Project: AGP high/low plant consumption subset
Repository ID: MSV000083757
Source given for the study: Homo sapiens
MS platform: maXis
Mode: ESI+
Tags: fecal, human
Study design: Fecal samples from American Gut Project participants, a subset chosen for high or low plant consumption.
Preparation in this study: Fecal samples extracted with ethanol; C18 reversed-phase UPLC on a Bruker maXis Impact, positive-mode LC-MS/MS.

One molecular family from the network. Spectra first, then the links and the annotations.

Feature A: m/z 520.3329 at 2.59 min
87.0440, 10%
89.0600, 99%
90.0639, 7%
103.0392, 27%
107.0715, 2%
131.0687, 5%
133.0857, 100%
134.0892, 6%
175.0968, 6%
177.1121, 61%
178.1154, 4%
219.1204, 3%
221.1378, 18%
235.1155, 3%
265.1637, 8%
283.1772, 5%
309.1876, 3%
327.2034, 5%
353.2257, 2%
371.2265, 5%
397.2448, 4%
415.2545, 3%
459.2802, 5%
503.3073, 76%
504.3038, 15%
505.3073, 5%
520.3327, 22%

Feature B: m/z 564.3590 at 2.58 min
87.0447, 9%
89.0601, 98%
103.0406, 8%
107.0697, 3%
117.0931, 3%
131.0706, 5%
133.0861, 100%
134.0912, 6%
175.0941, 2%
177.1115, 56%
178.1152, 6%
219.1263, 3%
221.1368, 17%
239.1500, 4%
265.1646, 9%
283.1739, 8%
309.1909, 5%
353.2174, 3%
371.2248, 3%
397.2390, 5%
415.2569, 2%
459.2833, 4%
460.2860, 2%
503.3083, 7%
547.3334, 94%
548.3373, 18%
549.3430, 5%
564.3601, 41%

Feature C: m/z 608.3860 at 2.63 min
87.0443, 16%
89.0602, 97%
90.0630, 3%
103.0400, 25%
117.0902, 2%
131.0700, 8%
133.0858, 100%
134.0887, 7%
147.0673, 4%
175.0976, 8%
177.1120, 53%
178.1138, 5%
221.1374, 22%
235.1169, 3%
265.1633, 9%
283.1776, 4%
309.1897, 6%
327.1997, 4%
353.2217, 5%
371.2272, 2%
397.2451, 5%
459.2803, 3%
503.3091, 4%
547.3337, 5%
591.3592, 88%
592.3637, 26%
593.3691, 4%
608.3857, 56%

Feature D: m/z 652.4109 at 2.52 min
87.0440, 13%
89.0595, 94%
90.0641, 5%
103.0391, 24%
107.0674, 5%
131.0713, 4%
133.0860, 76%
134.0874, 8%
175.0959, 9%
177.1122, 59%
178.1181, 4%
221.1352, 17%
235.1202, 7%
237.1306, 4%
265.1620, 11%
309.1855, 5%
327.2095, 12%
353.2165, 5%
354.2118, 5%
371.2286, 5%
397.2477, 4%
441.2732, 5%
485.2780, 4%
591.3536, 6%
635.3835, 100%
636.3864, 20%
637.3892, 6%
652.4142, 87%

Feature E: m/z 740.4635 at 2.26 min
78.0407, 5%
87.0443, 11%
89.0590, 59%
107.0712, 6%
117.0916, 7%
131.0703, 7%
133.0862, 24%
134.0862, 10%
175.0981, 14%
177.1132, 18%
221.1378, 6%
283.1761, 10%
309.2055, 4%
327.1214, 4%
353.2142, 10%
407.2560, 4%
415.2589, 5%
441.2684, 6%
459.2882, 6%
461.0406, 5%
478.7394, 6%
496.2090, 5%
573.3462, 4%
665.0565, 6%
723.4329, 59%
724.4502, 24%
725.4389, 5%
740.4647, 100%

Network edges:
B to C: +44.0270, +C2H4O
A to B: +44.0261, +C2H4O
B to E: +176.1045, +C8H16O4
C to D: +44.0248, +C2H4O

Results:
B: C24H50O13, [M+NH4]+: dodecaethylene glycol or an isomer (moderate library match). OCCOCCOCCOCCOCCOCCOCCOCCOCCOCCOCCOCCO. Belongs to Organooxygen compounds.
C: Fragment formulas: 133.0858 C6H13O3+, 89.0602 C4H9O2+. C26H54O14, [M+NH4]+: HO-PEG13-OH or an isomer (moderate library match). OCCOCCOCCOCCOCCOCCOCCOCCOCCOCCOCCOCCOCCO
A: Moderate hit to undecaethylene glycol, OCCOCCOCCOCCOCCOCCOCCOCCOCCOCCOCCO; C22H46O12 as [M+NH4]+. The formula is firmer than the structure. (Organooxygen compounds)
E: Composition C32H70NO17+; not identified further. Likely class: Organooxygen compounds.
D: Fragments: 635.3835 C28H59O15+, 177.1122 C8H17O4+, 133.0860 C6H13O3+, 89.0595 C4H9O2+. Level 3: related to the [M+NH4]+ ion of dodecaethylene glycol, OCCOCCOCCOCCOCCOCCOCCOCCOCCOCCOCCOCCO, with +C4H8O2 (+88.0524 Da). So [M+NH4]+ of C28H58O15. The link is tentative.
